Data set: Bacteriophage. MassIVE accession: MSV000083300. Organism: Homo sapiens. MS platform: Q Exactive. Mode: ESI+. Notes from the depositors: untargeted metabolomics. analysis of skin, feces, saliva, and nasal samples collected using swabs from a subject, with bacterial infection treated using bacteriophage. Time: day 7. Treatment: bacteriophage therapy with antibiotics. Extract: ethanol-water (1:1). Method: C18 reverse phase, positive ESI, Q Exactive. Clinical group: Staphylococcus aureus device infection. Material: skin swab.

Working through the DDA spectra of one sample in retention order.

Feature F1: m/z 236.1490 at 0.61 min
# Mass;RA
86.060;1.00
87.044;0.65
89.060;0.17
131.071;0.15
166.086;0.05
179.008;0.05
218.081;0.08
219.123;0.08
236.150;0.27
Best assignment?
The ion is C10H22NO5+.

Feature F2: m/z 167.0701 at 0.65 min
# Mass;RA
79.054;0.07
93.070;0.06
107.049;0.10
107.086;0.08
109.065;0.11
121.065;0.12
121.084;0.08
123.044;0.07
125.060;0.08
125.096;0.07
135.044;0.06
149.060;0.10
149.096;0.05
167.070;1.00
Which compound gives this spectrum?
The ion is best explained as C9H11O3+.

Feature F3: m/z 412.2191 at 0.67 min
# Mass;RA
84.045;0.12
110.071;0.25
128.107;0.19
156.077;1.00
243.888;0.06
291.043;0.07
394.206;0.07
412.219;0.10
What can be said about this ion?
Ion C18H30N5O6+, likely [M+H]+ of C18H29N5O6; structure open. Class: Carboxylic acids and derivatives.
Possible structures for C18H29N5O6 [M+H]+ (probability): CCCCC(O)CC(=O)NC(CCC(N)=O)C(=O)NC(Cc1cnc[nH]1)C(=O)O (in silico) (0.20); not listed (0.80)

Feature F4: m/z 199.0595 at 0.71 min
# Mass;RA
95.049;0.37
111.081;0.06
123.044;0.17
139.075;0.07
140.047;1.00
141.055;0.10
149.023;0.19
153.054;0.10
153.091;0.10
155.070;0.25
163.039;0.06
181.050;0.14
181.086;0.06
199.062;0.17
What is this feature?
Ion C9H11O5+, likely [M+H]+ of C9H10O5; structure open. Class: Benzene and substituted derivatives.
Possible structures for C9H10O5 [M+H]+ (probability): Syringic acid, COc1cc(C(=O)O)cc(OC)c1O (0.12); 3-Hydroxy-4,5-dimethoxybenzoic acid, COc1cc(C(=O)O)cc(O)c1OC (0.09); not listed (0.79)

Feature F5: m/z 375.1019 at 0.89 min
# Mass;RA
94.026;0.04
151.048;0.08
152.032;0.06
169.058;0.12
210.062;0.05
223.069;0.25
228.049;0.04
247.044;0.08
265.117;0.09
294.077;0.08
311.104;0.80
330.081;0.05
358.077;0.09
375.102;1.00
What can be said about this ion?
Ion C13H24N2NaO5S2+, likely [M+Na]+ of C13H24N2O5S2; structure open. Class: Carboxylic acids and derivatives.

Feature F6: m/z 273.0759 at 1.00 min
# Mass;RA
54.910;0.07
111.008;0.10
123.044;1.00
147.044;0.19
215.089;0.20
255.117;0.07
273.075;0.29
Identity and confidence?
The ion is C15H13O5+.

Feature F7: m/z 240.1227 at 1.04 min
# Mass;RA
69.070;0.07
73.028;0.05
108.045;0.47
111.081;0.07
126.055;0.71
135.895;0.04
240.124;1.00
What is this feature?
The ion is C12H18NO4+.

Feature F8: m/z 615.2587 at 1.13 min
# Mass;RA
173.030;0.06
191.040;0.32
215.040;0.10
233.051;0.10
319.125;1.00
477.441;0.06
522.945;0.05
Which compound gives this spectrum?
Not annotated.

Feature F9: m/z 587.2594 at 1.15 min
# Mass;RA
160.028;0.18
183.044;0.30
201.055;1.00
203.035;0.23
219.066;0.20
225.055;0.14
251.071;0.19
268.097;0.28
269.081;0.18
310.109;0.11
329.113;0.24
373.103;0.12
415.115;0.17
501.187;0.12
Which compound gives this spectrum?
No confident match or formula.

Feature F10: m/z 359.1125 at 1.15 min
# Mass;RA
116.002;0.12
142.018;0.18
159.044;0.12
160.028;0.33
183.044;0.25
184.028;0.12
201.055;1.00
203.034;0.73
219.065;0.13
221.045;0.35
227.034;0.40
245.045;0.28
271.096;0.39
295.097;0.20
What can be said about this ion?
The ion is C19H19O7+.

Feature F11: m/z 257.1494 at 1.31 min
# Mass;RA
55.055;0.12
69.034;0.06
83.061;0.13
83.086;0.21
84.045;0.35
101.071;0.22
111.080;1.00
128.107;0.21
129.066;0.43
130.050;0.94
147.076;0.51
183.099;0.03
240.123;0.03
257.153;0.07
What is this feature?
The ion is C12H21N2O4+. Class: Carboxylic acids and derivatives.

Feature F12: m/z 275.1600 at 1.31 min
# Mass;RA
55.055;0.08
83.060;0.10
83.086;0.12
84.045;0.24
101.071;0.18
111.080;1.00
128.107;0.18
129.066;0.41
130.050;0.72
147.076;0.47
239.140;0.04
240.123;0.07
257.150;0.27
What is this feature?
Ion C12H23N2O5+, likely [M+H]+ of C12H22N2O5; structure open. Class: Carboxylic acids and derivatives.
Possible structures for C12H22N2O5 [M+H]+ (probability): N(2)-(3-hydroxy-3-methylhexanoyl)-glutamine, CCCC(C)(O)CC(=O)NC(CCC(N)=O)C(=O)O (0.30); 5-amino-2-(3-hydroxyheptanoylamino)-5-oxopentanoic acid, CCCCC(O)CC(=O)NC(CCC(N)=O)C(=O)O (in silico) (0.03); not listed (0.67)

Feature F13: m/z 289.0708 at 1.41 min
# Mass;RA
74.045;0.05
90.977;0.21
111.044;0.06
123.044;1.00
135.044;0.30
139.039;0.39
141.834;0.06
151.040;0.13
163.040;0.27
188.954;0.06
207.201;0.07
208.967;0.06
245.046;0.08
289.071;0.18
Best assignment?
Ion C15H13O6+, likely [M+H]+ of C15H12O6; structure open.
Possible structures (probability): O=C1Cc2c(O)cc(O)cc2OC1c1ccc(O)c(O)c1 as [M+H]+ (0.11); Leucocyanidin, Oc1cc(O)c2c(c1)OC(c1ccc(O)c(O)c1)C(O)C2O as [M+H-H2O]+ (0.06); not listed (0.83)

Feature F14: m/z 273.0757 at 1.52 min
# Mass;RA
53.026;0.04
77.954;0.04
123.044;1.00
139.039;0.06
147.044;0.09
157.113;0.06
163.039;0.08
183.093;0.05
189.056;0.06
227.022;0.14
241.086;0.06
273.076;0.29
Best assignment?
The ion is C15H13O5+.

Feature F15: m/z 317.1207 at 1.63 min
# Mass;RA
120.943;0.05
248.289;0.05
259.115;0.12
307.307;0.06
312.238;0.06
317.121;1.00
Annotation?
Not annotated.

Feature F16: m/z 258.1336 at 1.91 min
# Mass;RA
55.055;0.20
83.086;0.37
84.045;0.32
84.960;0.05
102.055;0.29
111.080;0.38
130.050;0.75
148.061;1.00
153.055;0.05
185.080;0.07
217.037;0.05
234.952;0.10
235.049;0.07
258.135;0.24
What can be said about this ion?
The ion is C12H20NO5+. Class: Carboxylic acids and derivatives.
Possible structures for C12H19NO5 [M+H]+ (probability): 2-[[(E)-hept-2-enoyl]amino]pentanedioic acid, CCCCC=CC(=O)NC(CCC(=O)O)C(=O)O (0.22); not listed (0.78)

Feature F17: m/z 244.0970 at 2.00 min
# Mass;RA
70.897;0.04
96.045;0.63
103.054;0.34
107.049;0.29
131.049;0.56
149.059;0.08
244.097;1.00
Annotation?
The ion is C14H14NO3+. Class: Phenylpropanoic acids.
Possible structures for C14H14NO3 [M]+ (probability): 2-(3-hydroxypyridin-1-ium-1-yl)-3-phenylpropanoate, O=C(O)C(Cc1ccccc1)[n+]1cccc(O)c1 (0.30); not listed (0.70)

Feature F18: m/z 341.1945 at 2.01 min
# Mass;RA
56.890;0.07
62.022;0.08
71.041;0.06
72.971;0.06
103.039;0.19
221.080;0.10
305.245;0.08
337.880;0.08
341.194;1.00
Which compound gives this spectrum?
Unknown.

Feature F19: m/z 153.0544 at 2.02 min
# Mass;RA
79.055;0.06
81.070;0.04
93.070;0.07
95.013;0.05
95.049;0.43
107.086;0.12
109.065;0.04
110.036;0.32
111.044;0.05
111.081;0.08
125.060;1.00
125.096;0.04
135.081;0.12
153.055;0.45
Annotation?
The ion is C8H9O3+. Possibly formed in the source.

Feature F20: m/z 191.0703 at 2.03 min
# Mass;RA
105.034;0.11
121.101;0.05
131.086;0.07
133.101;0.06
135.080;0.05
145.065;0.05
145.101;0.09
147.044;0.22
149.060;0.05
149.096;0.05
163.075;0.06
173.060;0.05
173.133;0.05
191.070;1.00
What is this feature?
The ion is C11H11O3+.

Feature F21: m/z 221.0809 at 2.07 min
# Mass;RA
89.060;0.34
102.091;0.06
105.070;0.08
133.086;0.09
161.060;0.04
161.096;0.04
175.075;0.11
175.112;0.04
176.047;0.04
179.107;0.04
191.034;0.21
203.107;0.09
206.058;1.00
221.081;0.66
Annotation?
The ion is C12H13O4+.

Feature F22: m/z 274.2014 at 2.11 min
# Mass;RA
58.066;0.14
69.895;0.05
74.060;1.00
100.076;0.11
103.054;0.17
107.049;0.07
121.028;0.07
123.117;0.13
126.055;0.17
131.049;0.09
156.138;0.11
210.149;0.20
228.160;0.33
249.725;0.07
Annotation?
Precursor ion composition C14H28NO4+; no structure assigned.

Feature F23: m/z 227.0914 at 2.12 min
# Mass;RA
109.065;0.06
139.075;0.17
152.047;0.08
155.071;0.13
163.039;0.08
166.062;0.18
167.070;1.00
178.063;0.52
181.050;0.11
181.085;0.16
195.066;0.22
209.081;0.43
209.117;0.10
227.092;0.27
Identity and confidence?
Ion C11H15O5+, likely [M+H]+ of C11H14O5; structure open.

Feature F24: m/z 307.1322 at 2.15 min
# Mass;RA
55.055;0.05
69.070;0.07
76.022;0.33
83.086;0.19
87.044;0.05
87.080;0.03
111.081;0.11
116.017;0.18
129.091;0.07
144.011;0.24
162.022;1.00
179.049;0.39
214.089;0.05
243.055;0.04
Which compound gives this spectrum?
Ion C12H23N2O5S+, likely [M+H]+ of C12H22N2O5S; structure open. Class: Carboxylic acids and derivatives.

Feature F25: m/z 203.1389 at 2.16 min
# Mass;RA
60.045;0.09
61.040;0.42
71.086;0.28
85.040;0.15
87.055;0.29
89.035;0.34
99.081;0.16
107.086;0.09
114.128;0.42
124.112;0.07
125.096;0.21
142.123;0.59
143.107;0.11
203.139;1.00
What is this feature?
The ion is C9H19N2O3+.

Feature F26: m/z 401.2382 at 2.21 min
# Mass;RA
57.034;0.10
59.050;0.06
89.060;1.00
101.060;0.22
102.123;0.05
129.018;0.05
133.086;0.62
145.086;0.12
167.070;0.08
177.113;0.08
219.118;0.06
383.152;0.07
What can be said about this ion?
Ion C17H37O10+, likely [M+H]+ of C17H36O10; structure open.
Possible structures for C17H36O10 [M+H]+ (probability): OCCOCCOCCOCCOCC(O)COCCOCCOCCO (in silico) (0.08); OCCOCCOCCOCCOCC(CO)OCCOCCOCCO (in silico) (0.03); not listed (0.89)

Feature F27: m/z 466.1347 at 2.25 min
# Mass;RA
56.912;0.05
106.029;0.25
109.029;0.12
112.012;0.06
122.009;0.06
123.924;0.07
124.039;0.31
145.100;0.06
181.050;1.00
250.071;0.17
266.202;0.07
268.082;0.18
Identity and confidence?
The ion is C21H24NO11+. Class: Tannins.

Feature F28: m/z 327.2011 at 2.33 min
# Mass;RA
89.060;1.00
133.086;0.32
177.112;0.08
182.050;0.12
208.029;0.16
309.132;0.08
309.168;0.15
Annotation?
heptaethylene glycol, OCCOCCOCCOCCOCCOCCOCCO; C14H30O8, [M+H]+. No standard was run. Class: Organooxygen compounds.
Possible structures for C14H30O8 [M+H]+ (probability): heptaethylene glycol, OCCOCCOCCOCCOCCOCCOCCO (0.94); not listed (0.06)

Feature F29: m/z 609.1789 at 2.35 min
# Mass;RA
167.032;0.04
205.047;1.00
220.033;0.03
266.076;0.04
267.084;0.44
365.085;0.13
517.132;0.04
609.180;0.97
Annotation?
Ion C26H34NaO15+, likely [M+Na]+ of C26H34O15; structure open. Class: Tannins.
Possible structures for C26H34O15 [M+Na]+ (probability): COc1cc(C(=O)OCC2OC(OC(CO)C(O)c3cc(OC)c(O)c(OC)c3)C(O)C(O)C2O)cc(OC)c1O (0.22); COc1cc(C(=O)OCC2OC(Oc3c(OC)cc(C(O)C(O)CO)cc3OC)C(O)C(O)C2O)cc(OC)c1O (in silico) (0.15); not listed (0.63)

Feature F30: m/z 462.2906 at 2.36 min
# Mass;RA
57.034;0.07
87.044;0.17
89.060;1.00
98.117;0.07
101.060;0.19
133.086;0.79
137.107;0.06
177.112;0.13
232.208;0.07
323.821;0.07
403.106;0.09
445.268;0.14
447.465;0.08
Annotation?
Ion C19H44NO11+, likely [M+NH4]+ of C19H40O11; structure open. Class: Glycerolipids.
Possible structures for C19H40O11 [M+NH4]+ (probability): OCCOCCOCCOCCOCC(O)COCCOCCOCCOCCO (in silico) (0.06); OCCOCCOCCOCCOCCOCC(O)COCCOCCOCCO (in silico) (0.05); not listed (0.89)

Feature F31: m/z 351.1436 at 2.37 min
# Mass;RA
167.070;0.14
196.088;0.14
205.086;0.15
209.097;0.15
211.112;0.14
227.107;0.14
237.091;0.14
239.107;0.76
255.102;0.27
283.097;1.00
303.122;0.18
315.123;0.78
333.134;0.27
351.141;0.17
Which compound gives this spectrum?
Ion formula probably C18H23O7+. This ion alone may not settle the call.

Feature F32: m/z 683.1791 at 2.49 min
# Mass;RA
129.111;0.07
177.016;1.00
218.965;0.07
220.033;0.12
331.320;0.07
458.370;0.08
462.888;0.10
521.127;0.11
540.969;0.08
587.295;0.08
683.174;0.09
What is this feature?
Unassigned.

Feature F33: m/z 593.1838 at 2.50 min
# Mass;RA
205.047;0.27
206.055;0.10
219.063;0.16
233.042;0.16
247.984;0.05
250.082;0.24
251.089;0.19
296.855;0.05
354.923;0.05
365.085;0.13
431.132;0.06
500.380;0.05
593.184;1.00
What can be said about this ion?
Ion C26H34NaO14+, likely [M+Na]+ of C26H34O14; structure open.
Possible structures for C26H34O14 [M+Na]+ (probability): COc1cc(C(=O)OCC2OC(Oc3c(OC)cc(CC(O)CO)cc3OC)C(O)C(O)C2O)cc(OC)c1O (in silico) (0.11); not listed (0.89)
